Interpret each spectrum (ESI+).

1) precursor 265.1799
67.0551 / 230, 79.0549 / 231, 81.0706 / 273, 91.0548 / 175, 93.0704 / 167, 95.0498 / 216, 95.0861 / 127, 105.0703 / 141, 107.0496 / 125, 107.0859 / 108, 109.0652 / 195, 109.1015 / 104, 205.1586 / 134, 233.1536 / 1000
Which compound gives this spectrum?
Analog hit: a known compound | C=C(C(=O)O)C1CCC2(C)CCCC(=C)C2C1O | [M+H]+ | delta +14.0157 | +CH2. 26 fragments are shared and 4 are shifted. Formula C16H24O3, [M+H]+. The formula is firmer than the structure. Energy setting: 27.5.
Peak assignments: 233.1536: C15H21O2+ loss of CH4O; 109.1015: C8H13+; 109.0652: C7H9O+; 107.0859: C8H11+; 107.0496: C7H7O+; 105.0703: C8H9+; 95.0861: C7H11+; 95.0498: C6H7O+; 93.0704: C7H9+; 91.0548: C7H7+; 81.0706: C6H9+; 79.0549: C6H7+

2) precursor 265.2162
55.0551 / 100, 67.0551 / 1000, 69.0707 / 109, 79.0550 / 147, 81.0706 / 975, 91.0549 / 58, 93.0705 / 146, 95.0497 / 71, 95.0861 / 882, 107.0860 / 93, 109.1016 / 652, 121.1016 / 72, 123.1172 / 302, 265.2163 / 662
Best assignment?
Composition C17H29O2+; not identified further. Energy setting: 27.5.
Peak assignments: 265.2163: C17H29O2+ precursor; 123.1172: C9H15+; 121.1016: C9H13+; 109.1016: C8H13+; 107.0860: C8H11+; 95.0861: C7H11+; 95.0497: C6H7O+; 93.0705: C7H9+; 91.0549: C7H7+; 81.0706: C6H9+; 79.0550: C6H7+; 69.0707: C5H9+; 67.0551: C5H7+; 55.0551: C4H7+

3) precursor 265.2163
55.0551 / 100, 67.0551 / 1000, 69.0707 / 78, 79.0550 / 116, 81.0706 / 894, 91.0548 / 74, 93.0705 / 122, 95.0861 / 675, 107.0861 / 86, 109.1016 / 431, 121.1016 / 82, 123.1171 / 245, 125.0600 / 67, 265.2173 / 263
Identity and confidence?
Composition C17H29O2+; not identified further. Likely class: Fatty Acyls. Energy setting: 27.5.
Peak assignments: 265.2173: C17H29O2+ precursor; 125.0600: C7H9O2+; 123.1171: C9H15+; 121.1016: C9H13+; 109.1016: C8H13+; 107.0861: C8H11+; 95.0861: C7H11+; 93.0705: C7H9+; 91.0548: C7H7+; 81.0706: C6H9+; 79.0550: C6H7+; 69.0707: C5H9+; 67.0551: C5H7+; 55.0551: C4H7+

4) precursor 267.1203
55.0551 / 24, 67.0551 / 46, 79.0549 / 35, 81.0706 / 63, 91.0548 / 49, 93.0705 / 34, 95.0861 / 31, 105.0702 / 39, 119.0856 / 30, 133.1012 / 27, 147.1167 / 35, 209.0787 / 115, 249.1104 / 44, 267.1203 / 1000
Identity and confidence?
C12H20NaO5+; most likely C12H20O5 as [M+Na]+. No structure assigned. Energy setting: 27.5.
Peak assignments: 267.1203: C12H20NaO5+ precursor; 249.1104: C12H18NaO4+ loss of H2O; 209.0787: C9H14NaO4+ loss of C3H6O; 147.1167: C11H15+; 133.1012: C10H13+; 119.0856: C9H11+; 105.0702: C8H9+; 95.0861: C7H11+; 93.0705: C7H9+; 91.0548: C7H7+; 81.0706: C6H9+; 79.0549: C6H7+; 67.0551: C5H7+; 55.0551: C4H7+

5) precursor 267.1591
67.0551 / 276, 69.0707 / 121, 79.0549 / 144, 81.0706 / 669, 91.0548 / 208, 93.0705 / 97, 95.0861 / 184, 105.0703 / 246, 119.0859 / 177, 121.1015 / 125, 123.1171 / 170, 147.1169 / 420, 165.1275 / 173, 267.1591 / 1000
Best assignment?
Composition C15H23O4+; not identified further. Energy setting: 27.5.
Peak assignments: 267.1591: C15H23O4+ precursor; 165.1275: C11H17O+; 147.1169: C11H15+; 123.1171: C9H15+; 121.1015: C9H13+; 119.0859: C9H11+; 105.0703: C8H9+; 95.0861: C7H11+; 93.0705: C7H9+; 91.0548: C7H7+; 81.0706: C6H9+; 79.0549: C6H7+; 69.0707: C5H9+; 67.0551: C5H7+

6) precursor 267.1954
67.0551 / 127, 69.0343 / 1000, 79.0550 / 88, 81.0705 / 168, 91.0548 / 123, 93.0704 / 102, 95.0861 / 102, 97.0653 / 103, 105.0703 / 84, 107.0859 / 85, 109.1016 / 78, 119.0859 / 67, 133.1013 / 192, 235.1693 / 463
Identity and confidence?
C16H27O3+; most likely C16H26O3 as [M+H]+. No structure assigned. Energy setting: 27.5.
Peak assignments: 235.1693: C15H23O2+ loss of CH4O; 133.1013: C10H13+; 119.0859: C9H11+; 109.1016: C8H13+; 107.0859: C8H11+; 105.0703: C8H9+; 97.0653: C6H9O+; 95.0861: C7H11+; 93.0704: C7H9+; 91.0548: C7H7+; 81.0705: C6H9+; 79.0550: C6H7+; 69.0343: C4H5O+; 67.0551: C5H7+

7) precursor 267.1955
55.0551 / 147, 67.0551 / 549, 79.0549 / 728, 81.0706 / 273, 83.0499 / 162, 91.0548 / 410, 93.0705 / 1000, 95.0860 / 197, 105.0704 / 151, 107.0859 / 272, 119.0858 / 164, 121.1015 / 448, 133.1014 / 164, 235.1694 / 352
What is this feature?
Composition C16H27O3+; not identified further. Energy setting: 27.5.
Peak assignments: 235.1694: C15H23O2+ loss of CH4O; 133.1014: C10H13+; 121.1015: C9H13+; 119.0858: C9H11+; 107.0859: C8H11+; 105.0704: C8H9+; 95.0860: C7H11+; 93.0705: C7H9+; 91.0548: C7H7+; 83.0499: C5H7O+; 81.0706: C6H9+; 79.0549: C6H7+; 67.0551: C5H7+; 55.0551: C4H7+

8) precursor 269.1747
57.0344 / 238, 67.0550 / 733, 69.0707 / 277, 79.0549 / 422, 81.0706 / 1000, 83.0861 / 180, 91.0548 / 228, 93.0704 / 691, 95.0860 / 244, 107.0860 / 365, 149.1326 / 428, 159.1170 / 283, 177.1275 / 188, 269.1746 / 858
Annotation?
Composition C15H25O4+; not identified further. Energy setting: 27.5.
Peak assignments: 269.1746: C15H25O4+ precursor; 177.1275: C12H17O+ loss of C3H8O3; 159.1170: C12H15+; 149.1326: C11H17+; 107.0860: C8H11+; 95.0860: C7H11+; 93.0704: C7H9+; 91.0548: C7H7+; 83.0861: C6H11+; 81.0706: C6H9+; 79.0549: C6H7+; 69.0707: C5H9+; 67.0550: C5H7+; 57.0344: C3H5O+

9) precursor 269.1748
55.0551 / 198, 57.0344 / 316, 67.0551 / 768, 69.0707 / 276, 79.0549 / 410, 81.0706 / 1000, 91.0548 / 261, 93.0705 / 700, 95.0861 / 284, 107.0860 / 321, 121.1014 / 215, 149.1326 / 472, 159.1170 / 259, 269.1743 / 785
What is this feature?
Composition C15H25O4+; not identified further. Energy setting: 27.5.
Peak assignments: 269.1743: C15H25O4+ precursor; 159.1170: C12H15+; 149.1326: C11H17+; 121.1014: C9H13+; 107.0860: C8H11+; 95.0861: C7H11+; 93.0705: C7H9+; 91.0548: C7H7+; 81.0706: C6H9+; 79.0549: C6H7+; 69.0707: C5H9+; 67.0551: C5H7+; 57.0344: C3H5O+; 55.0551: C4H7+

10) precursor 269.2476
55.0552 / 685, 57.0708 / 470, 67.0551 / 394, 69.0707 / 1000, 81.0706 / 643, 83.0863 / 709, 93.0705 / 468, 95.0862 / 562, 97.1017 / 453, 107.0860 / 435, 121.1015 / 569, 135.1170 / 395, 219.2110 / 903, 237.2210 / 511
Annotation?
Composition C17H33O2+; not identified further. Energy setting: 27.5.
Chance of each structure for C17H34O3 [M+H-H2O]+: methyl 7-hydroxyhexadecanoate, CCCCCCCCCC(O)CCCCCC(=O)OC: 7%; methyl 10-hydroxyhexadecanoate, CCCCCCC(O)CCCCCCCCC(=O)OC: 7%; methyl 8-hydroxyhexadecanoate, CCCCCCCCC(O)CCCCCCC(=O)OC: 6%; methyl 6-hydroxyhexadecanoate, CCCCCCCCCCC(O)CCCCC(=O)OC: 5%; methyl 9-hydroxyhexadecanoate, CCCCCCCC(O)CCCCCCCC(=O)OC: 3%; something else: 72%
Peak assignments: 237.2210: C16H29O+ loss of CH4O; 219.2110: C16H27+ loss of CH6O2; 135.1170: C10H15+; 121.1015: C9H13+; 107.0860: C8H11+; 97.1017: C7H13+; 95.0862: C7H11+; 93.0705: C7H9+; 83.0863: C6H11+; 81.0706: C6H9+; 69.0707: C5H9+; 67.0551: C5H7+; 57.0708: C4H9+; 55.0552: C4H7+

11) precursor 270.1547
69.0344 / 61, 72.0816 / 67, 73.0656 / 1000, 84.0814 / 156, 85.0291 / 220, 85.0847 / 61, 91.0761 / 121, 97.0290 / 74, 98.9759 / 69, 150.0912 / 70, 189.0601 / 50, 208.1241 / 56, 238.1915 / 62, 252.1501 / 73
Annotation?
C10H24NO7+; most likely C10H20O7 as [M+NH4]+. No structure assigned. Energy setting: 27.5.
Chance of each structure for C10H20O7 [M+NH4]+: 2-(4-hydroxybutoxy)-6-(hydroxymethyl)oxane-3,4,5-triol, OCCCCOC1OC(CO)C(O)C(O)C1O (in silico): 6%; COC(C)(C)OC1OC(CO)C(O)C(O)C1O: 5%; 2,3-Butanediol glucoside, CC(O)C(C)OC1OC(CO)C(O)C(O)C1O: 5%; something else: 84%
Peak assignments: 150.0912: C9H12NO+; 97.0290: C5H5O2+; 91.0761: C4H11O2+; 85.0291: C4H5O2+; 73.0656: C4H9O+; 69.0344: C4H5O+

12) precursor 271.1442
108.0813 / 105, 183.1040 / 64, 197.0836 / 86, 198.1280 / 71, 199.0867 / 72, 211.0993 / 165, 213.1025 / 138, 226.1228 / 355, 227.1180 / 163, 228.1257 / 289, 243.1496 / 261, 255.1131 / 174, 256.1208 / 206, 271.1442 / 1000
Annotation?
C16H19N2O2+; most likely C16H18N2O2 as [M+H]+. No structure assigned. Energy setting: 27.5.
Peak assignments: 271.1442: C16H19N2O2+ precursor; 256.1208: C15H16N2O2+•; 255.1131: C15H15N2O2+ loss of CH4; 243.1496: C15H19N2O+ loss of CO; 228.1257: C14H16N2O+•; 227.1180: C14H15N2O+ loss of C2H4O; 226.1228: C15H16NO+ loss of CH3NO; 213.1025: C13H13N2O+ loss of C3H6O; 211.0993: C14H13NO+•; 199.0867: C12H11N2O+ loss of C4H8O; 198.1280: C14H16N+ loss of C2H3NO2; 197.0836: C13H11NO+•; 183.1040: C13H13N+•; 108.0813: C7H10N+

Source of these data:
Species named by the depositors: Boehmeria nivea
Acquired on: Q Exactive
Title: Reference metabolome of Boehmeria nivea, several tissues, redundant spectra removed
